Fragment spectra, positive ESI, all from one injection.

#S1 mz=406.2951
145.1014 12 C11H13+
147.1170 35 C11H15+
161.1325 4 C12H17+
199.1485 5 C15H19+
307.2419 8 C23H31+ loss of CH9NO4
325.2525 69 C23H33O+ loss of CH7NO3
326.2560 20
335.2369 7 C24H31O+ loss of H9NO3
353.2474 19 C24H33O2+ loss of 2 H2O + NH3
354.2509 5
371.2580 100 C24H35O3+ loss of H2O + NH3
372.2614 29
389.2686 19 C24H37O4+ loss of NH3
390.2718 5
Identity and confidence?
Likely formula C24H36O4 ([M+NH4]+, ion C24H40NO4+). Likely class: Steroids and steroid derivatives. Estimated probability 0.98. tR 4.8 min.
Chance of each structure for C24H36O4 [M+NH4]+: 3,12-Diketocholanic acid, CC(CCC(=O)O)C1CCC2C3CCC4CC(=O)CCC4(C)C3CC(=O)C12C, p=0.45; 3,7-Diketocholanic acid, CC(CCC(=O)O)C1CCC2C3C(=O)CC4CC(=O)CCC4(C)C3CCC12C, p=0.07; none of these, p=0.48

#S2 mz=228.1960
55.0547 17 C4H7+ loss of C9H19NO2
67.0545 33 C5H7+ loss of C8H19NO2
69.0702 22 C5H9+ loss of C8H17NO2
81.0700 50 C6H9+ loss of C7H17NO2
83.0857 39 C6H11+ loss of C7H15NO2
91.8882 41
95.0855 100 C7H11+ loss of C6H15NO2
97.1012 29 C7H13+ loss of C6H13NO2
109.1013 59 C8H13+ loss of C5H13NO2
119.0857 32 C9H11+ loss of C4H15NO2
133.1013 23 C10H13+ loss of C3H13NO2
147.1169 19 C11H15+ loss of C2H11NO2
175.1485 66 C13H19+ loss of 2 H2O + NH3
193.1592 27 C13H21O+ loss of H2O + NH3
Annotation?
The ion is C13H26NO2+. Likely class: Fatty Acyls. Estimated probability 1.00. tR 4.7 min.

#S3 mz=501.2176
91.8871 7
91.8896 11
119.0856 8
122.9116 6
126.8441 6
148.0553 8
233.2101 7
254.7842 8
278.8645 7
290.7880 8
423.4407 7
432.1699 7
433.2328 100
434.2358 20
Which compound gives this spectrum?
Not annotated. tR 4.8 min.

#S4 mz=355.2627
81.0700 7 C6H9+
95.0855 8 C7H11+
107.0855 7 C8H11+
109.1013 7 C8H13+
145.1014 57 C11H13+
146.1046 7
147.1170 9 C11H15+
149.1326 22 C11H17+
199.1485 8 C15H19+ loss of C9H16O2
245.1537 7 C16H21O2+ loss of C8H14
309.2575 100 C23H33+ loss of CH2O2
310.2610 26
337.2526 12 C24H33O+ loss of H2O
355.2631 74 precursor
What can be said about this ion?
The ion is C24H35O2+. Likely class: Steroids and steroid derivatives. Possibly formed in the source. Estimated probability 1.00. tR 4.7 min.

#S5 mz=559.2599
238.1028 6 C16H13FN+
250.1026 77 C17H13FN+
251.1060 15
276.1183 26 C19H15FN+
292.1495 41 C20H19FN+
293.1527 10
294.1658 9 C20H21FN+
318.1652 5 C22H21FN+
362.1550 9
380.1656 16
422.2126 13
440.2231 100
441.2263 28
466.2015 8
Best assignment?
Likely formula C33H35FN2O5 ([M+H]+, ion C33H36FN2O5+). Likely class: Pyrroles. Estimated probability 1.00. tR 4.8 min.

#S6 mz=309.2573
95.0856 6 C7H11+
107.0855 8 C8H11+
109.1013 5 C8H13+
145.1014 49 C11H13+ loss of C12H20
146.1047 6
147.1169 7 C11H15+ loss of C12H18
149.1326 18 C11H17+ loss of C12H16
161.1325 6 C12H17+ loss of C11H16
199.1487 7 C15H19+ loss of C8H14
201.1642 10 C15H21+ loss of C8H12
213.1636 7 C16H21+ loss of C7H12
215.1793 9 C16H23+ loss of C7H10
227.1796 6 C17H23+ loss of C6H10
309.2575 100 precursor
Identity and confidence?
The ion is C23H33+. Possibly formed in the source. Estimated probability 0.97. tR 4.7 min.

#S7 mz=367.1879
134.9844 6 C3H4O4P+
152.9949 25 C3H6O5P+
162.9791 20 C4H4O5P+
180.9898 100 C4H6O6P+ loss of C12H26O
181.9931 6
199.0005 4
237.0522 9 C8H14O6P+ loss of C8H18O
255.0625 5 C8H16O7P+ loss of C8H16
Which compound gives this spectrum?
Likely formula C16H31O7P ([M+H]+, ion C16H32O7P+). Likely class: Organic phosphonic acids and derivatives. Estimated probability 0.94. tR 4.8 min.
Chance of each structure for C16H31O7P [M+H]+: CCCCOC(=O)CC(C(=O)O)P(=O)(OCCCC)OCCCC (in silico), p=0.07; CCCCOC(=O)CC(C(=O)OCCCC)P(=O)(OCC)OCC (in silico), p=0.05; none of these, p=0.88

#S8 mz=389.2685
145.1014 46 C11H13+
147.1170 87 C11H15+
161.1324 11 C12H17+
199.1485 13 C15H19+ loss of C9H18O4
213.1640 12 C16H21+ loss of C8H16O4
307.2420 14 C23H31+ loss of CH6O4
309.2576 33 C23H33+ loss of CH4O4
325.2525 100 C23H33O+ loss of CH2O2 + H2O
326.2558 30
335.2369 12 C24H31O+ loss of 3 H2O
353.2473 27 C24H33O2+ loss of 2 H2O
355.2632 21
371.2580 56 C24H35O3+ loss of H2O
372.2614 16
Annotation?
The ion is C24H37O4+. Likely class: Steroids and steroid derivatives. Estimated probability 1.00. tR 4.7 min.

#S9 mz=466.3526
143.0857 18 C11H11+
145.1014 19 C11H13+
169.1013 12 C13H13+
225.1640 12 C17H21+
251.1793 18 C19H23+
269.1900 14
287.2002 17
313.2161 19
377.2844 34 C27H37O+ loss of H11NO4
395.2944 100 C27H39O2+ loss of H9NO3
396.2976 31
413.3048 67 C27H41O3+ loss of 2 H2O + NH3
414.3085 23
431.3152 20 C27H43O4+ loss of H2O + NH3
What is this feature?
Likely formula C27H44O5 ([M+NH4]+, ion C27H48NO5+). Estimated probability 0.97. tR 4.7 min.
Chance of each structure for C27H44O5 [M+NH4]+: 3alpha,12alpha-Dihydroxy-7-oxo-5beta-cholestan-26-oic acid, CC(CCCC(C)C1CCC2C3C(=O)CC4CC(O)CCC4(C)C3CC(O)C12C)C(=O)O, p=0.15; CC1(C)CCC(C(C)(O)C2CCC3(O)C4=CCC5CC(O)C(O)CC5(C)C4CCC23C)O1, p=0.04; none of these, p=0.81

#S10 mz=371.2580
145.1014 42 C11H13+
147.1170 100 C11H15+
148.1203 12
161.1324 12 C12H17+
165.1274 10 C11H17O+
199.1485 13 C15H19+ loss of C9H16O3
211.1482 10 C16H19+ loss of C8H16O3
213.1640 10 C16H21+ loss of C8H14O3
307.2419 16 C23H31+ loss of CH2O2 + H2O
325.2524 84 C23H33O+ loss of CH2O2
326.2558 26
335.2366 10 C24H31O+ loss of 2 H2O
353.2474 16 C24H33O2+ loss of H2O
371.2580 27 precursor
What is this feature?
The ion is C24H35O3+. Possibly formed in the source. Estimated probability 1.00. tR 4.8 min.

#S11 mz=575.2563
136.0396 7
249.0946 7
250.1025 100 C17H13FN+
251.1063 20
276.1182 38 C19H15FN+
277.1213 9
292.1494 41 C20H19FN+
294.1649 7 C20H21FN+
362.1552 11
380.1658 14
422.2117 11
440.2231 73
441.2262 24
466.2025 19
What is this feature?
Tentative: para-Hydroxyatorvastatin (C33H35FN2O6, [M+H]+), CC(C)c1c(C(=O)Nc2ccc(O)cc2)c(-c2ccccc2)c(-c2ccc(F)cc2)n1CCC(O)CC(O)CC(=O)O, or a close isomer. Alternative with the same formula: ortho-Hydroxyatorvastatin (CC(C)c1c(C(=O)Nc2ccccc2O)c(-c2ccccc2)c(-c2ccc(F)cc2)n1CCC(O)CC(O)CC(=O)O). tR 4.7 min.

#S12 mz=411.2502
89.0597 1
152.9949 1
162.9791 1
180.9898 14
237.0521 2
255.0627 1 C13H12NaO4+ loss of C11H24
293.1148 1
311.1248 1 C17H20NaO4+ loss of C7H16
367.1878 1 C21H28NaO4+ loss of C3H8
411.2505 100 precursor
Annotation?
Likely formula C24H36O4 ([M+Na]+, ion C24H36NaO4+). Likely class: Steroids and steroid derivatives. This ion alone may not settle the call. Estimated probability 0.91. tR 4.8 min.
